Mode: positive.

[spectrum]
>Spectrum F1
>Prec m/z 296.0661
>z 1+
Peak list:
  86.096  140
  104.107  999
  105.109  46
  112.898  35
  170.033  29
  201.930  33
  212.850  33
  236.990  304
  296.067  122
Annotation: [M+K]+ of C8H20NO6P: Glycero-3-phosphocholine, C[N+](C)(C)CCOP(=O)([O-])OCC(O)CO. Likely class: Glycerophospholipids. (p = 0.95). Eluted at 0.2 min.
Candidates for C8H20NO6P [M+K]+, with the chance of each: Glycero-3-phosphocholine, C[N+](C)(C)CCOP(=O)([O-])OCC(O)CO 0.95; other 0.05

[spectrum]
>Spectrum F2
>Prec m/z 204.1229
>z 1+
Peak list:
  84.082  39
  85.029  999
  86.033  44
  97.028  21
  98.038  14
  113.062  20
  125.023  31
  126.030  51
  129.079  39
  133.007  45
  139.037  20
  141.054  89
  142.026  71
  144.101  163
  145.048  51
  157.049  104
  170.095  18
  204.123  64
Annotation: Composition C9H18NO4+; not identified further. (p = 1.00). Eluted at 0.3 min.

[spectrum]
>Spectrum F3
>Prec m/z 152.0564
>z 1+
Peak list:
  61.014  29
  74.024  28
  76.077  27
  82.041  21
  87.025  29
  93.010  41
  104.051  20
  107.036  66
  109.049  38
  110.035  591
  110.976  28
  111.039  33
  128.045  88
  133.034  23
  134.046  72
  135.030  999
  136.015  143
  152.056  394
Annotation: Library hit: guanine; C5H5N5O; [M+H]+; Nc1nc(=O)c2[nH]cnc2[nH]1. Class: Imidazopyrimidines. Eluted at 0.3 min.

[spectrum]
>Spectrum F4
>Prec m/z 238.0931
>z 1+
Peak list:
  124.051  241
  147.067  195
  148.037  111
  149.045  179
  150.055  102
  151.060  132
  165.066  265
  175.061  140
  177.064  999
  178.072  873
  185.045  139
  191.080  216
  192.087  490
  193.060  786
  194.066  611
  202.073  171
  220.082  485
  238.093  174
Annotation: C9H12N5O3+; most likely C9H11N5O3 as [M+H]+. No structure assigned. Likely class: Pteridines and derivatives. (p = 0.99). Eluted at 0.3 min.
Candidates for C9H11N5O3 [M+H]+, with the chance of each: Biopterin, CC(O)C(O)c1cnc2[nH]c(=N)nc(O)c2n1 0.20; 7-[(1R,2S)-1,2-dihydroxypropyl]-2-imino-4aH-pteridin-4-one, CC(O)C(O)C1=NC2=NC(=N)NC(=O)C2N=C1 0.17; other 0.63

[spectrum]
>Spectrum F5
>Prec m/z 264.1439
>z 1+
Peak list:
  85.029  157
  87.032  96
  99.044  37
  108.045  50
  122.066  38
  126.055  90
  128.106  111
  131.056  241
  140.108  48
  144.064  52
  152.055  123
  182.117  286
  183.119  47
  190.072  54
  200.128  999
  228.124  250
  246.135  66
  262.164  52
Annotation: C11H22NO6+; most likely C11H21NO6 as [M+H]+. No structure assigned. Likely class: Carboxylic acids and derivatives. (p = 0.97). Eluted at 0.4 min.
Candidates for C11H21NO6 [M+H]+, with the chance of each: CC(C)CC(NCC(=O)C(O)C(O)CO)C(=O)O 0.19; CC(C)CC(NCC1(O)OCC(O)C1O)C(=O)O (in silico) 0.16; other 0.65

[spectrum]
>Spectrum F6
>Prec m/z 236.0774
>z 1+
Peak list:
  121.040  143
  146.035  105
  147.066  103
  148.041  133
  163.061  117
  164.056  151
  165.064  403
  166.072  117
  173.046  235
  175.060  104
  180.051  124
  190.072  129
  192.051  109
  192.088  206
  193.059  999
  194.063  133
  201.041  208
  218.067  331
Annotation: C9H10N5O3+; most likely C9H9N5O3 as [M+H]+. No structure assigned. (p = 0.99). Eluted at 0.7 min.
Candidates for C9H9N5O3 [M+H]+, with the chance of each: 2-amino-6-(1-hydroxy-2-oxopropyl)-3H-pteridin-4-one, CC(=O)C(O)c1cnc2nc(N)[nH]c(=O)c2n1 0.29; other 0.71

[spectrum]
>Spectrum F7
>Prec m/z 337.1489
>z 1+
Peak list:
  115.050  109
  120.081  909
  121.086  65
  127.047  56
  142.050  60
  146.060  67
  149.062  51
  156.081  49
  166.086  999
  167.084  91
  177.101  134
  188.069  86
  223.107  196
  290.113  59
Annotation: C15H21N4O5+; most likely C15H20N4O5 as [M+H]+. No structure assigned. Likely class: Polypeptides. (p = 0.95). Eluted at 1.1 min.
Candidates for C15H20N4O5 [M+H]+, with the chance of each: NCC(=O)NCC(=O)NCC(=O)NC(Cc1ccccc1)C(=O)O (in silico) 0.22; other 0.78

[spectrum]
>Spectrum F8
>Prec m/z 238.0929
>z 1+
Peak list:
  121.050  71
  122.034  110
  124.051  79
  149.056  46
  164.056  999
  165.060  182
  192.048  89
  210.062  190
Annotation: C9H12N5O3+; most likely C9H11N5O3 as [M+H]+. No structure assigned. (p = 0.97). Eluted at 1.9 min.
Candidates for C9H11N5O3 [M+H]+, with the chance of each: CCOC(=O)C1=Nc2c(nc(N)[nH]c2=O)NC1 (in silico) 0.13; ethyl 2-(2-amino-6-oxo-1,7-dihydropurin-8-yl)acetate, CCOC(=O)Cc1nc2nc(N)[nH]c(=O)c2[nH]1 0.10; CCOC(=O)Cc1cc(=O)n2[nH]c(N)nc2n1 0.04; ethyl 2-(6-amino-2-oxo-7H-purin-1-yl)acetate, CCOC(=O)Cn1c(N)c2[nH]cnc2nc1=O 0.03; other 0.70

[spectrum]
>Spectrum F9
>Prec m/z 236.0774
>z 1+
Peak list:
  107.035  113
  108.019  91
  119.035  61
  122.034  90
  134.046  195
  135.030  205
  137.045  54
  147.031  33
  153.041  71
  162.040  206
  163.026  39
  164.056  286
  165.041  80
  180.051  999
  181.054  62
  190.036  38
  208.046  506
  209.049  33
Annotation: C9H10N5O3+; most likely C9H9N5O3 as [M+H]+. No structure assigned. (p = 1.00). Eluted at 2.3 min.
Candidates for C9H9N5O3 [M+H]+, with the chance of each: CCOC(=O)c1cnc2[nH]c(N)nc(=O)c2n1 (in silico) 0.17; ethyl 2-amino-4-oxo-3H-pteridine-7-carboxylate, CCOC(=O)c1cnc2c(=O)[nH]c(N)nc2n1 (in silico) 0.05; other 0.78

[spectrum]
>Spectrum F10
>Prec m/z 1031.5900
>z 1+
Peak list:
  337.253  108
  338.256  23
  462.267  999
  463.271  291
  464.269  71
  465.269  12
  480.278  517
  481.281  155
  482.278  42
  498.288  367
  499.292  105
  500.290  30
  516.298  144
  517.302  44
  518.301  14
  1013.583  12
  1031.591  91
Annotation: Composition C52H91N2O14S2+; not identified further. Likely class: Steroids and steroid derivatives. (p = 1.00). Eluted at 4.9 min.

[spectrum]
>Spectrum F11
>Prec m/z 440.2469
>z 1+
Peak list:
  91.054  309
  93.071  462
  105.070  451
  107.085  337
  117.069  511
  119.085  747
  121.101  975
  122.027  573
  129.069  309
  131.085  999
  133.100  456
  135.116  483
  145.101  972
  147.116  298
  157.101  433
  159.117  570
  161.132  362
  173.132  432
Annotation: C23H38NO5S+; most likely C23H37NO5S as [M+H]+. No structure assigned. (p = 0.92). Eluted at 5.5 min.

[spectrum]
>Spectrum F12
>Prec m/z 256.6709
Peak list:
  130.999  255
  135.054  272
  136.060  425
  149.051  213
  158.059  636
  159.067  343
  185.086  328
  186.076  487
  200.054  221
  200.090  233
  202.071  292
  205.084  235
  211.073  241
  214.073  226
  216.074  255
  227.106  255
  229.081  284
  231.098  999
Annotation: No confident match or formula. Eluted at 6.4 min.

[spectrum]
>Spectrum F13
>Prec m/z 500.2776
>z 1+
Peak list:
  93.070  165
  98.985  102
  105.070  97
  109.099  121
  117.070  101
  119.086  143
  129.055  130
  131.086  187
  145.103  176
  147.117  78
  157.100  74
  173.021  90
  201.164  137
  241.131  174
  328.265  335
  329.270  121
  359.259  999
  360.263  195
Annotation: Composition C25H43NO7P+; not identified further. Likely class: Glycerophospholipids. (p = 1.00). Eluted at 6.5 min.

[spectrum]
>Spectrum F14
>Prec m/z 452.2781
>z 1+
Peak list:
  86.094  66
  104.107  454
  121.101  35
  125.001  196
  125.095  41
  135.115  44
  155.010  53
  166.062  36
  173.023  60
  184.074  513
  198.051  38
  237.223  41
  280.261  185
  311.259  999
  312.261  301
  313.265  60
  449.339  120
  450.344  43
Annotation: Composition C21H43NO7P+; not identified further. Likely class: Glycerophospholipids. (p = 1.00). Eluted at 6.5 min.

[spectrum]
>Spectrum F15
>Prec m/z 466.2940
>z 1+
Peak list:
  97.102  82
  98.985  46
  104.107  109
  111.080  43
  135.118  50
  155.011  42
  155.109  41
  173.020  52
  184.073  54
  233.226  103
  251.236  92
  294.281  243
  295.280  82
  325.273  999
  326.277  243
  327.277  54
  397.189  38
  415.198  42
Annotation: Composition C22H45NO7P+; not identified further. Likely class: Glycerophospholipids. (p = 1.00). Eluted at 6.8 min.

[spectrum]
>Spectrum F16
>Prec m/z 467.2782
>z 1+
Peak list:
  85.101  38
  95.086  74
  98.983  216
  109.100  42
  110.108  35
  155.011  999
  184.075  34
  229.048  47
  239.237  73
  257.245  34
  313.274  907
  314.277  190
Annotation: Composition C22H44O8P+; not identified further. Likely class: Glycerophospholipids. (p = 0.95). Eluted at 7.1 min.

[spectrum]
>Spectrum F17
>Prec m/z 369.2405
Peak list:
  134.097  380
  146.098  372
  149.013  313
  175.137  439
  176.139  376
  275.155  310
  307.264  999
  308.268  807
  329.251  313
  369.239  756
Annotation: No confident match or formula. Eluted at 7.4 min.

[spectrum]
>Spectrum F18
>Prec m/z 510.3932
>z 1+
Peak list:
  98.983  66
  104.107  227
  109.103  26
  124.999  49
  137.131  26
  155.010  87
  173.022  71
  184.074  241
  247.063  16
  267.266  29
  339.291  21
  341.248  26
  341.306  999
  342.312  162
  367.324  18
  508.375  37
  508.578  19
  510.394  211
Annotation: C26H57NO6P+; most likely C26H56NO6P as [M+H]+. No structure assigned. (p = 0.96). Eluted at 7.8 min.

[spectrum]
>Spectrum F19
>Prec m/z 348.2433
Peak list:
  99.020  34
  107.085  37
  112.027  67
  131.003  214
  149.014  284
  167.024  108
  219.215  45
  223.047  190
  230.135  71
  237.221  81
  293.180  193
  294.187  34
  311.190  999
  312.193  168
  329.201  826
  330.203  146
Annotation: Not annotated. Eluted at 7.9 min.

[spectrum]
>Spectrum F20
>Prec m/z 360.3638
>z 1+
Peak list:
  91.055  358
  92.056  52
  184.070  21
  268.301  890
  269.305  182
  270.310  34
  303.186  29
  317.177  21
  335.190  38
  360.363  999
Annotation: [M]+ of C25H46N: Cetalkonium, CCCCCCCCCCCCCCCC[N+](C)(C)Cc1ccccc1, or an isomer much like it. Likely class: Benzene and substituted derivatives. (p = 0.97). Eluted at 8.2 min.
Candidates for C25H46N [M]+, with the chance of each: Cetalkonium, CCCCCCCCCCCCCCCC[N+](C)(C)Cc1ccccc1 0.97; other 0.03

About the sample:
Source given for the study: food metagenome
MS platform: maXis
Sample: material: xs trout 15; method: dilution 5x
Data set: GFOP - subsets - Qemistree
Tags: food, global foodomics
